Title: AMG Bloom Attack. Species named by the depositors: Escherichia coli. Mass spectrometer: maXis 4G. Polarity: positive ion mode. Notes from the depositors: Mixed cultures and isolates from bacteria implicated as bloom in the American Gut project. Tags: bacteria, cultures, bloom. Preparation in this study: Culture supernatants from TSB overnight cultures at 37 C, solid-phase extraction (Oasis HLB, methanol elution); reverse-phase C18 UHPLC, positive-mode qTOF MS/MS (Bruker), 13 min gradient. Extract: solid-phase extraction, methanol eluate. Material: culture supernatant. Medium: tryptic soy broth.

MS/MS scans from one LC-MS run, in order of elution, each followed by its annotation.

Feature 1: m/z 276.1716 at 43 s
strong (>30%): 276.1718 [C15H22N3O2+ precursor] 259.1451 [C15H19N2O2+ (loss of NH3)]
medium (5-30%): 91.0545 [C7H7+] 120.0807 [C8H10N+] 136.0761 [C8H10NO+] 260.1494 84.0810 [C5H10N+] 116.0706 [C5H10NO2+] 175.0870 [C10H11N2O+] 231.1512
Call: The ion is C15H22N3O2+. Likely class: Carboxylic acids and derivatives.
Structure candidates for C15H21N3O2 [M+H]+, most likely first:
  3-(4-aminobutyl)-6-benzylpiperazine-2,5-dione, NCCCCC1NC(=O)C(Cc2ccccc2)NC1=O, p=0.41
  not listed, p=0.59

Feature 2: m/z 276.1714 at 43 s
strong (>30%): 276.1711 [C15H22N3O2+ precursor] 259.1449 [C15H19N2O2+ (loss of NH3)] 91.0542 [C7H7+] 136.0766 [C8H10NO+]
medium (5-30%): 120.0812 [C8H10N+] 175.0870 [C10H11N2O+] 84.0808 [C5H10N+] 116.0708 [C5H10NO2+] 186.1268 [C13H16N+ (loss of C2H6N2O2)] 260.1492
Call: The ion is C15H22N3O2+. Likely class: Carboxylic acids and derivatives.
Structure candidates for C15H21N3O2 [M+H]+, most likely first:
  3-(4-aminobutyl)-6-benzylpiperazine-2,5-dione, NCCCCC1NC(=O)C(Cc2ccccc2)NC1=O, p=0.41
  not listed, p=0.59

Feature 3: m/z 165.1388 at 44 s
strong (>30%): 165.1389 [C10H17N2+ precursor]
medium (5-30%): 95.0603 [C5H7N2+ (loss of C5H10)]
weak (<5%): 139.0856 120.0811 [C8H10N+ (loss of C2H7N)] 146.0660 149.1066 [C9H13N2+ (loss of CH4)] 84.9593 91.0503 96.0620 110.0578
Call: The ion is C10H17N2+.

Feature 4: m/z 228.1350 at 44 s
strong (>30%): 211.1080 [C10H15N2O3+ (loss of NH3)] 141.1028 [C7H13N2O+ (loss of C3H5NO2)]
medium (5-30%): 169.0982 [C8H13N2O2+ (loss of C2H5NO)] 86.0952 [C5H12N+] 113.1057 [C6H13N2+] 212.1137 85.0391 [C3H5N2O+]
weak (<5%): 228.1382 84.0808 113.0353
Call: C10H18N3O3+; most likely C10H17N3O3 as [M+H]+. No structure assigned. Likely class: Carboxylic acids and derivatives.
Structure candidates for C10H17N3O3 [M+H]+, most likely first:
  Cordycedipeptide A, CCC(C)C1NC(=O)C(CC(N)=O)NC1=O, p=0.39
  CC(C)CC1NC(=O)C(CC(N)=O)NC1=O, p=0.20
  not listed, p=0.41

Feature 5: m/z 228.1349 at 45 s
strong (>30%): 211.1085 [C10H15N2O3+ (loss of NH3)] 141.1028 [C7H13N2O+ (loss of C3H5NO2)]
medium (5-30%): 86.0965 [C5H12N+] 169.0977 [C8H13N2O2+ (loss of C2H5NO)] 212.1118 113.1075 [C6H13N2+] 85.0399 [C3H5N2O+]
weak (<5%): 228.1340 [C10H18N3O3+ precursor] 142.1020 113.0341
Call: C10H18N3O3+; most likely C10H17N3O3 as [M+H]+. No structure assigned. Likely class: Carboxylic acids and derivatives.
Structure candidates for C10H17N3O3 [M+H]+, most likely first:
  Cordycedipeptide A, CCC(C)C1NC(=O)C(CC(N)=O)NC1=O, p=0.39
  CC(C)CC1NC(=O)C(CC(N)=O)NC1=O, p=0.20
  not listed, p=0.41

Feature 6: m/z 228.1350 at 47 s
strong (>30%): 211.1085 [C10H15N2O3+ (loss of NH3)] 141.1024 [C7H13N2O+ (loss of C3H5NO2)]
medium (5-30%): 86.0961 [C5H12N+] 169.0979 [C8H13N2O2+ (loss of C2H5NO)] 113.1073 [C6H13N2+] 85.0388 [C3H5N2O+] 212.1101 228.1355 [C10H18N3O3+ precursor]
weak (<5%): 142.1050 113.0316
Call: C10H18N3O3+; most likely C10H17N3O3 as [M+H]+. No structure assigned. Likely class: Carboxylic acids and derivatives.
Structure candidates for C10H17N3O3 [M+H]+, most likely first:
  Cordycedipeptide A, CCC(C)C1NC(=O)C(CC(N)=O)NC1=O, p=0.39
  CC(C)CC1NC(=O)C(CC(N)=O)NC1=O, p=0.20
  not listed, p=0.41

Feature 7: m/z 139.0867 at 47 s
strong (>30%): 139.0867 [C7H11N2O+ precursor] 121.0758 [C7H9N2+ (loss of H2O)]
medium (5-30%): 109.0760 [C6H9N2+ (loss of CH2O)]
weak (<5%): 108.0704 110.0812 111.0553 [C5H7N2O+ (loss of C2H4)] 96.0649 103.0889 122.0807 94.0632
Call: The ion is C7H11N2O+.

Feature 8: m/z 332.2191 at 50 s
strong (>30%): 185.1649 [C10H21N2O+] 86.0959 [C5H12N+] 213.1606 [C11H21N2O2+]
medium (5-30%): 219.1353 201.1250 186.1668 120.0633
weak (<5%): 214.1670 314.2059 320.1464
Call: C15H30N3O5+; most likely C15H29N3O5 as [M+H]+. No structure assigned.
Structure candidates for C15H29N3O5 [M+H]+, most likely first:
  Leu-Val-Thr, CC(C)CC(N)C(=O)NC(C(=O)NC(C(=O)O)C(C)O)C(C)C, p=0.09
  Val-Leu-Thr, CC(C)CC(NC(=O)C(N)C(C)C)C(=O)NC(C(=O)O)C(C)O, p=0.05
  Ile-Val-Thr, CCC(C)C(N)C(=O)NC(C(=O)NC(C(=O)O)C(C)O)C(C)C, p=0.04
  not listed, p=0.82

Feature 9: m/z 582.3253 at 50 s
strong (>30%): 582.3256 [C26H44N7O8+ precursor] 129.1026 [C6H13N2O+]
medium (5-30%): 215.1395 [C10H19N2O3+] 84.0809 [C5H10N+] 240.1362
weak (<5%): 368.1936 [C16H26N5O5+] 129.0674 130.1047 343.2330 [C16H31N4O4+] 465.2463
Call: C26H44N7O8+; most likely C26H43N7O8 as [M+H]+. No structure assigned. Likely class: Polypeptides.

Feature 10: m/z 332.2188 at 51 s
strong (>30%): 185.1662 [C10H21N2O+] 86.0970 [C5H12N+] 213.1617
medium (5-30%): 219.1331 [C9H19N2O4+] 201.1229 [C9H17N2O3+] 183.1170 [C14H15+] 314.2096 [C15H28N3O4+ (loss of H2O)] 320.1464 214.1622 120.0668 [C4H10NO3+]
Call: C15H30N3O5+; most likely C15H29N3O5 as [M+H]+. No structure assigned. Likely class: Polypeptides.
Structure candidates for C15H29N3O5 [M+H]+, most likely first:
  Ile-Val-Thr, CCC(C)C(N)C(=O)NC(C(=O)NC(C(=O)O)C(C)O)C(C)C, p=0.26
  Leu-Val-Thr, CC(C)CC(N)C(=O)NC(C(=O)NC(C(=O)O)C(C)O)C(C)C, p=0.21
  not listed, p=0.53

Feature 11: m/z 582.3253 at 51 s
strong (>30%): 582.3239 [C26H44N7O8+ precursor] 129.1022 [C6H13N2O+]
medium (5-30%): 215.1395 [C10H19N2O3+] 84.0804 [C5H10N+] 240.1347 [C11H18N3O3+] 368.1948 [C16H26N5O5+]
weak (<5%): 343.2338 465.2453 130.1051 129.0677
Call: C26H44N7O8+; most likely C26H43N7O8 as [M+H]+. No structure assigned.

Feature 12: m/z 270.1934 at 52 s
strong (>30%): 270.1936 [C12H24N5O2+ precursor] 211.1448 [C11H19N2O2+ (loss of CH5N3)]
medium (5-30%): 183.1498 [C10H19N2O+ (loss of C2H5N3O)] 253.1664 [C12H21N4O2+ (loss of NH3)] 98.0597 [C5H8NO+]
weak (<5%): 212.1475 141.1018 [C7H13N2O+] 166.1224 [C10H16NO+] 113.1077 [C6H13N2+] 86.0957 [C5H12N+]
Call: C12H24N5O2+; most likely C12H23N5O2 as [M+H]+. No structure assigned. Likely class: Carboxylic acids and derivatives.
Structure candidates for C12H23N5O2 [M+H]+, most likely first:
  cyclo(L-Leu-Arg), CC(C)CC1NC(=O)C(CCCNC(=N)N)NC1=O, p=0.44
  CCC(C)C1NC(=O)C(CCCNC(=N)N)NC1=O (in silico), p=0.07
  not listed, p=0.49

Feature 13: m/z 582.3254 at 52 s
strong (>30%): 582.3251 [C26H44N7O8+ precursor] 129.1022 [C6H13N2O+]
medium (5-30%): 215.1402 [C10H19N2O3+] 84.0809 [C5H10N+] 240.1336 [C11H18N3O3+] 129.0641 130.1053 368.1937 [C16H26N5O5+]
weak (<5%): 343.2320 351.1754
Call: C26H44N7O8+; most likely C26H43N7O8 as [M+H]+. No structure assigned. Likely class: Polypeptides.

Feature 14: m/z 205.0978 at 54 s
strong (>30%): 188.0713 [C11H10NO2+ (loss of NH3)] 146.0604 [C9H8NO+ (loss of C2H5NO)]
medium (5-30%): 118.0652 [C8H8N+ (loss of C3H5NO2)] 144.0808 [C10H10N+ (loss of CH3NO2)] 189.0747 159.0923 [C10H11N2+ (loss of CH2O2)] 132.0809 [C9H10N+ (loss of C2H3NO2)] 143.0731
weak (<5%): 170.0604 [C11H8NO+ (loss of H2O + NH3)] 205.0976 [C11H13N2O2+ precursor]
Call: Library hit: Tryptophan; C11H12N2O2; [M+H]+; NC(Cc1c[nH]c2ccccc12)C(=O)O. Ambiguous: O=C(O)CNCc1c[nH]c2ccccc12 fits too. (Organoheterocyclic compounds > Indoles and derivatives)

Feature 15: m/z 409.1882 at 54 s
strong (>30%): 188.0711 [C11H10NO2+] 205.0974 [C11H13N2O2+] 146.0599 [C9H8NO+]
medium (5-30%): 118.0655 [C8H8N+] 189.0745 144.0805 [C10H10N+] 159.0916 [C10H11N2+]
weak (<5%): 170.0602 [C11H8NO+] 143.0734 206.0997
Call: The ion is C22H25N4O4+. Likely class: Indoles and derivatives.
Structure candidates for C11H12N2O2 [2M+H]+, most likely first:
  Tryptophan, NC(Cc1c[nH]c2ccccc12)C(=O)O, p=0.30
  not listed, p=0.70

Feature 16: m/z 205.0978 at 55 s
strong (>30%): 188.0711 [C11H10NO2+ (loss of NH3)] 146.0603 [C9H8NO+ (loss of C2H5NO)]
medium (5-30%): 118.0651 [C8H8N+ (loss of C3H5NO2)] 144.0806 [C10H10N+ (loss of CH3NO2)] 189.0745 159.0919 [C10H11N2+ (loss of CH2O2)] 143.0729 132.0809 [C9H10N+ (loss of C2H3NO2)]
weak (<5%): 170.0599 [C11H8NO+ (loss of H2O + NH3)] 115.0544 [C9H7+ (loss of C2H6N2O2)]
Call: [M+H]+, C11H12N2O2, NC(Cc1c[nH]c2ccccc12)C(=O)O, Tryptophan [level 2] The spectrum does not separate it from O=C(O)CNCc1c[nH]c2ccccc12. (Indoles and derivatives)

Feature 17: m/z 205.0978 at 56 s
strong (>30%): 188.0712 [C11H10NO2+ (loss of NH3)] 146.0603 [C9H8NO+ (loss of C2H5NO)]
medium (5-30%): 118.0651 [C8H8N+ (loss of C3H5NO2)] 144.0807 [C10H10N+ (loss of CH3NO2)] 189.0742 159.0920 [C10H11N2+ (loss of CH2O2)] 143.0731 132.0811 [C9H10N+ (loss of C2H3NO2)]
weak (<5%): 170.0607 [C11H8NO+ (loss of H2O + NH3)] 205.0978 [C11H13N2O2+ precursor]
Call: C11H12N2O2, seen as [M+H]+. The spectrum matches Tryptophan, NC(Cc1c[nH]c2ccccc12)C(=O)O (MSI level 2). Could also be O=C(O)CNCc1c[nH]c2ccccc12. Belongs to Organoheterocyclic compounds > Indoles and derivatives.

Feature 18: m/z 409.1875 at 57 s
strong (>30%): 188.0710 [C11H10NO2+] 205.0974 [C11H13N2O2+]
medium (5-30%): 146.0601 [C9H8NO+] 189.0739 118.0655 [C8H8N+] 206.1003
weak (<5%): 144.0802 [C10H10N+] 159.0903 [C10H11N2+] 132.0811 143.0733
Call: The ion is C22H25N4O4+.

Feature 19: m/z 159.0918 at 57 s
strong (>30%): 159.0924 [C10H11N2+ precursor] 132.0816 [C9H10N+ (loss of HCN)]
medium (5-30%): 130.0643 [C9H8N+ (loss of CH3N)] 142.0646 [C10H8N+ (loss of NH3)] 117.0580 140.0477
weak (<5%): 115.0538 [C9H7+ (loss of CH4N2)] 131.0740 106.9919 143.0672
Call: C10H11N2+; most likely C10H10N2 as [M+H]+. No structure assigned. Likely class: Indoles and derivatives.
Structure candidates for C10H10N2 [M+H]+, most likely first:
  1,2,3,4-tetrahydropyrrolo[2,3-b]indole, c1ccc2c3c([nH]c2c1)NCC3, p=0.39
  3-(aziridin-2-yl)-1H-indole, c1ccc2c(C3CN3)c[nH]c2c1, p=0.10
  2-(1H-indol-3-yl)ethanimine, N=CCc1c[nH]c2ccccc12, p=0.06
  not listed, p=0.45

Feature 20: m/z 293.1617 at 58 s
strong (>30%): 293.1616 [C14H21N4O3+ precursor] 219.1608 [C12H19N4+ (loss of C2H2O3)] 247.1565 [C13H19N4O+ (loss of CH2O2)]
medium (5-30%): 221.1768 [C12H21N4+ (loss of C2O3)] 275.1502 [C14H19N4O2+ (loss of H2O)] 265.1662 [C13H21N4O2+ (loss of CO)] 95.0606 [C5H7N2+] 139.1223 [C8H15N2+] 134.0723 220.1644
Call: The ion is C14H21N4O3+.
Structure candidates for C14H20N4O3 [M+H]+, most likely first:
  CC(C)CC1NC=CN(C(Cc2cnc[nH]2)C(=O)O)C1=O (in silico), p=0.10
  not listed, p=0.90

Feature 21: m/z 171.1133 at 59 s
strong (>30%): 171.1130 [C8H15N2O2+ precursor]
medium (5-30%): 86.0967 [C5H12N+ (loss of C3H3NO2)] 126.0926 [C7H12NO+ (loss of CH3NO)] 97.0655 [C6H9O+ (loss of C2H6N2O)] 114.0916 [C6H12NO+ (loss of C2H3NO)] 143.1167 [C7H15N2O+ (loss of CO)] 115.0557
weak (<5%): 75.0541 [C2H7N2O+ (loss of C6H8O)] 142.0675 101.0330 [C3H5N2O2+ (loss of C5H10)]
Call: C8H15N2O2+; most likely C8H14N2O2 as [M+H]+. No structure assigned. Likely class: Carboxylic acids and derivatives.
Structure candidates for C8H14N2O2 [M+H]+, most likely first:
  CCC(C)C1NC(=O)CNC1=O, p=0.23
  3-(2-methylpropyl)piperazine-2,5-dione, CC(C)CC1NC(=O)CNC1=O, p=0.18
  3,3-diethylpiperazine-2,5-dione, CCC1(CC)NC(=O)CNC1=O, p=0.08
  3-butylpiperazine-2,5-dione, CCCCC1NC(=O)CNC1=O, p=0.05
  not listed, p=0.46

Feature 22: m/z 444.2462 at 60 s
strong (>30%): 244.1303
medium (5-30%): 230.1160 [C14H16NO2+] 147.0768 [C5H11N2O3+] 245.1321 173.1285 [C8H17N2O2+] 130.0510 [C5H8NO3+] 86.0958 [C5H12N+]
weak (<5%): 227.1059 185.1676 201.1238
Call: C19H34N5O7+; most likely C19H33N5O7 as [M+H]+. No structure assigned.
Structure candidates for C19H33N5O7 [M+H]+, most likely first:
  CCC(C)C(NC(=O)C(N)CO)C(=O)N1CCCC1C(=O)NC(CCC(N)=O)C(=O)O (in silico), p=0.13
  CC(C)CC(NC(=O)C(N)CO)C(=O)N1CCCC1C(=O)NC(CCC(N)=O)C(=O)O (in silico), p=0.06
  not listed, p=0.81

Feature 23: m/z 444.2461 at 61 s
strong (>30%): 244.1300
medium (5-30%): 147.0764 [C5H11N2O3+] 173.1283 [C8H17N2O2+] 245.1334 230.1137 [C9H16N3O4+] 130.0494 [C5H8NO3+]
weak (<5%): 201.1250 86.0965 227.1032 444.2479 [C19H34N5O7+ precursor]
Call: C19H34N5O7+; most likely C19H33N5O7 as [M+H]+. No structure assigned.
Structure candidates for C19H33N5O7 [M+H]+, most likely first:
  CCC(C)C(NC(=O)C(N)CO)C(=O)N1CCCC1C(=O)NC(CCC(N)=O)C(=O)O (in silico), p=0.13
  CC(C)CC(NC(=O)C(N)CO)C(=O)N1CCCC1C(=O)NC(CCC(N)=O)C(=O)O (in silico), p=0.06
  not listed, p=0.81

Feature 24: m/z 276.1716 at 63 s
strong (>30%): 259.1428 [C15H19N2O2+ (loss of NH3)] 276.1716 [C15H22N3O2+ precursor] 120.0807 [C8H10N+]
medium (5-30%): 91.0540 [C7H7+] 175.0868 [C10H11N2O+] 231.1505 [C14H19N2O+ (loss of CH3NO)] 110.0721 260.1439 84.0797 [C5H10N+] 259.1086
Call: The ion is C15H22N3O2+. Likely class: Carboxylic acids and derivatives.
Structure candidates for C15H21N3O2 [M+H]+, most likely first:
  3-(4-aminobutyl)-6-benzylpiperazine-2,5-dione, NCCCCC1NC(=O)C(Cc2ccccc2)NC1=O, p=0.41
  not listed, p=0.59

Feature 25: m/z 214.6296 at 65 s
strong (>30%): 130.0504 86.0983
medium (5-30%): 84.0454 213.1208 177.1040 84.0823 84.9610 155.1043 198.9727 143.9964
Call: Unassigned.

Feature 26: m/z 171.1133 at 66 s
strong (>30%): 171.1134 [C8H15N2O2+ precursor]
medium (5-30%): 126.0918 [C7H12NO+ (loss of CH3NO)] 86.0965 [C5H12N+ (loss of C3H3NO2)] 114.0909 [C6H12NO+ (loss of C2H3NO)] 143.1211
weak (<5%): 97.0645 [C6H9O+ (loss of C2H6N2O)] 87.0564 [C3H7N2O+ (loss of C5H8O)] 114.1102 98.0964 [C6H12N+ (loss of C2H3NO2)] 142.1046
Call: C8H15N2O2+; most likely C8H14N2O2 as [M+H]+. No structure assigned. Likely class: Carboxylic acids and derivatives.
Structure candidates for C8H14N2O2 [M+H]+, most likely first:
  3-(2-methylpropyl)piperazine-2,5-dione, CC(C)CC1NC(=O)CNC1=O, p=0.19
  CCC(C)C1NC(=O)CNC1=O, p=0.15
  not listed, p=0.66

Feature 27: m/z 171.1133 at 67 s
strong (>30%): 171.1134 [C8H15N2O2+ precursor]
medium (5-30%): 126.0917 [C7H12NO+ (loss of CH3NO)] 86.0958 [C5H12N+ (loss of C3H3NO2)] 114.0915 [C6H12NO+ (loss of C2H3NO)] 142.1051
weak (<5%): 87.0553 [C3H7N2O+ (loss of C5H8O)] 143.1174 [C7H15N2O+ (loss of CO)] 97.0637 [C6H9O+ (loss of C2H6N2O)] 98.0951 [C6H12N+ (loss of C2H3NO2)] 114.1121
Call: C8H15N2O2+; most likely C8H14N2O2 as [M+H]+. No structure assigned. Likely class: Carboxylic acids and derivatives.
Structure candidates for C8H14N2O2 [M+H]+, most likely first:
  3-(2-methylpropyl)piperazine-2,5-dione, CC(C)CC1NC(=O)CNC1=O, p=0.19
  CCC(C)C1NC(=O)CNC1=O, p=0.15
  not listed, p=0.66

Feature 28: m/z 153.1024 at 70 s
strong (>30%): 153.1024 [C8H13N2O+ precursor]
medium (5-30%): 135.0910 [C8H11N2+ (loss of H2O)] 123.0918 [C7H11N2+ (loss of CH2O)]
weak (<5%): 107.0608 [C6H7N2+ (loss of C2H6O)] 122.0813 136.0937 80.0491 [C5H6N+ (loss of C3H7NO)] 110.0129 124.0903 113.9622
Call: C8H13N2O+; most likely C8H12N2O as [M+H]+. No structure assigned.
Structure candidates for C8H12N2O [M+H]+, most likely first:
  2-(3,6-dimethylpyrazin-2-yl)ethanol, Cc1cnc(C)c(CCO)n1, p=0.30
  2-(5,6-dimethylpyrazin-2-yl)ethanol, Cc1ncc(CCO)nc1C, p=0.07
  Cc1cnc(CCO)c(C)n1 (in silico), p=0.06
  not listed, p=0.57

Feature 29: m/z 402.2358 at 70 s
strong (>30%): 133.0605 [C4H9N2O3+] 86.0959 [C5H12N+] 232.1297 [C9H18N3O4+] 171.1137 [C8H15N2O2+] 270.1807 [C13H24N3O3+] 289.1498 [C11H21N4O5+] 402.2351 [C17H32N5O6+ precursor]
medium (5-30%): 129.1033 [C6H13N2O+] 225.1613 [C12H21N2O2+] 385.2069 [C17H29N4O6+ (loss of NH3)]
Call: C17H32N5O6+; most likely C17H31N5O6 as [M+H]+. No structure assigned.
Structure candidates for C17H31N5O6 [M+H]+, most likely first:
  CCC(C)C(N)C(=O)NCC(=O)NC(C(=O)NC(CC(N)=O)C(=O)O)C(C)C (in silico), p=0.07
  CC(C)CC(N)C(=O)NCC(=O)NC(C(=O)NC(CC(N)=O)C(=O)O)C(C)C (in silico), p=0.05
  not listed, p=0.88

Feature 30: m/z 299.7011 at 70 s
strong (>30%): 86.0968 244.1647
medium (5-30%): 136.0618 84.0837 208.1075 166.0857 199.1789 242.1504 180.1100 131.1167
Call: No annotation.

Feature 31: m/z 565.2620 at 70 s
strong (>30%): 331.1618 136.0763 [C8H10NO+]
medium (5-30%): 332.1625 207.1137 [C11H15N2O2+] 157.0969 [C7H13N2O2+] 185.0942 234.1096 145.0607 [C5H9N2O3+] 235.1119
weak (<5%): 565.2541 [C25H37N6O9+ precursor]
Call: C25H37N6O9+; most likely C25H36N6O9 as [M+H]+. No structure assigned.
Structure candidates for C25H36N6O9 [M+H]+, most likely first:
  CC(N)C(=O)NC(Cc1ccc(O)cc1)C(=O)N1CCCC1C(=O)NC(CO)C(=O)NCC(=O)NC(C)C(=O)O (in silico), p=0.10
  CC(NC(=O)CNC(=O)C(CO)NC(=O)C1CCCN1C(=O)C(C)NC(=O)C(N)Cc1ccc(O)cc1)C(=O)O (in silico), p=0.03
  not listed, p=0.87

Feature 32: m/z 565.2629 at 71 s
strong (>30%): 331.1618
medium (5-30%): 136.0757 [C8H10NO+] 332.1649 157.0989 185.0939 207.1140 [C11H15N2O2+] 167.0851 [C13H11+] 565.2664 [C25H37N6O9+ precursor] 234.1087 [C8H16N3O5+]
weak (<5%): 313.1513
Call: C25H37N6O9+; most likely C25H36N6O9 as [M+H]+. No structure assigned. Likely class: Polypeptides.
Structure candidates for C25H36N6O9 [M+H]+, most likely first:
  CC(N)C(=O)NC(Cc1ccc(O)cc1)C(=O)N1CCCC1C(=O)NC(CO)C(=O)NCC(=O)NC(C)C(=O)O (in silico), p=0.10
  CC(NC(=O)CNC(=O)C(CO)NC(=O)C1CCCN1C(=O)C(C)NC(=O)C(N)Cc1ccc(O)cc1)C(=O)O (in silico), p=0.03
  not listed, p=0.87

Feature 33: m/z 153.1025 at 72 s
strong (>30%): 153.1026 [C8H13N2O+ precursor]
medium (5-30%): 135.0921 [C8H11N2+ (loss of H2O)] 123.0915 [C7H11N2+ (loss of CH2O)]
weak (<5%): 122.0841 107.0615 [C6H7N2+ (loss of C2H6O)] 136.0964 110.0845 124.0928 121.0766 133.0757
Call: C8H13N2O+; most likely C8H12N2O as [M+H]+. No structure assigned.
Structure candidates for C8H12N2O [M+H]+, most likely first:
  2-(3,6-dimethylpyrazin-2-yl)ethanol, Cc1cnc(C)c(CCO)n1, p=0.30
  2-(5,6-dimethylpyrazin-2-yl)ethanol, Cc1ncc(CCO)nc1C, p=0.07
  Cc1cnc(CCO)c(C)n1 (in silico), p=0.06
  not listed, p=0.57

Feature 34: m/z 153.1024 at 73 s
strong (>30%): 153.1032 [C8H13N2O+ precursor] 135.0918 [C8H11N2+ (loss of H2O)]
medium (5-30%): 123.0915 [C7H11N2+ (loss of CH2O)] 122.0832
weak (<5%): 136.0927 124.0958 110.0821 121.0749 [C7H9N2+ (loss of CH4O)] 108.0669 107.0605
Call: C8H13N2O+; most likely C8H12N2O as [M+H]+. No structure assigned.
Structure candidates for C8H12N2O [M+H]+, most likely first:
  2-(3,6-dimethylpyrazin-2-yl)ethanol, Cc1cnc(C)c(CCO)n1, p=0.30
  2-(5,6-dimethylpyrazin-2-yl)ethanol, Cc1ncc(CCO)nc1C, p=0.07
  Cc1cnc(CCO)c(C)n1 (in silico), p=0.06
  not listed, p=0.57

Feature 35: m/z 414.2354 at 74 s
strong (>30%): 244.1297 [C10H18N3O4+]
medium (5-30%): 245.1334 147.0766 [C5H11N2O3+] 130.0502 [C5H8NO3+] 143.1175 [C7H15N2O+]
weak (<5%): 86.0960 [C5H12N+] 227.1013 171.1129 226.1162 84.0431
Call: C18H32N5O6+; most likely C18H31N5O6 as [M+H]+. No structure assigned. Likely class: Polypeptides.
Structure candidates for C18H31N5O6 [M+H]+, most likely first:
  CCC(C)C(NC(=O)CN)C(=O)N1CCCC1C(=O)NC(CCC(N)=O)C(=O)O (in silico), p=0.11
  CC(C)CC(NC(=O)CN)C(=O)N1CCCC1C(=O)NC(CCC(N)=O)C(=O)O (in silico), p=0.05
  not listed, p=0.84

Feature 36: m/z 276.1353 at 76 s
strong (>30%): 120.0812 [C8H10N+] 259.1086 [C14H15N2O3+ (loss of NH3)] 231.1133 [C13H15N2O2+ (loss of CH3NO)]
medium (5-30%): 84.0450 [C4H6NO+] 260.1134 186.0922 [C12H12NO+ (loss of C2H6N2O2)] 232.1161 276.1357 [C14H18N3O3+ precursor] 121.0841
weak (<5%): 103.0522
Call: The ion is C14H18N3O3+. Likely class: Carboxylic acids and derivatives.
Structure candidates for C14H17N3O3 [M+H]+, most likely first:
  Cyclo(S-Phe-S-Gln), NC(=O)CCC1NC(=O)C(Cc2ccccc2)NC1=O, p=0.30
  not listed, p=0.70

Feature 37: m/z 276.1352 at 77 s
strong (>30%): 259.1093 [C14H15N2O3+ (loss of NH3)] 120.0811 [C8H10N+] 231.1140 [C13H15N2O2+ (loss of CH3NO)]
medium (5-30%): 84.0440 [C4H6NO+] 260.1114 232.1175 186.0932
weak (<5%): 121.0845 276.1337 [C14H18N3O3+ precursor] 261.1119
Call: The ion is C14H18N3O3+. Likely class: Carboxylic acids and derivatives.
Structure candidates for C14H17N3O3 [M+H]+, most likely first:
  Cyclo(S-Phe-S-Gln), NC(=O)CCC1NC(=O)C(Cc2ccccc2)NC1=O, p=0.30
  not listed, p=0.70

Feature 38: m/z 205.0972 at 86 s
strong (>30%): 205.0970 [C11H13N2O2+ precursor] 120.0814 [C8H10N+ (loss of C3H3NO2)]
medium (5-30%): 177.0996 132.0811 [C9H10N+ (loss of C2H3NO2)] 121.0844 114.0435 148.0784 130.0652 [C9H8N+ (loss of C2H5NO2)] 188.0719 [C11H10NO2+ (loss of NH3)] 131.0496 [C9H7O+ (loss of C2H6N2O)]
Call: The ion is C11H13N2O2+. Likely class: Carboxylic acids and derivatives.
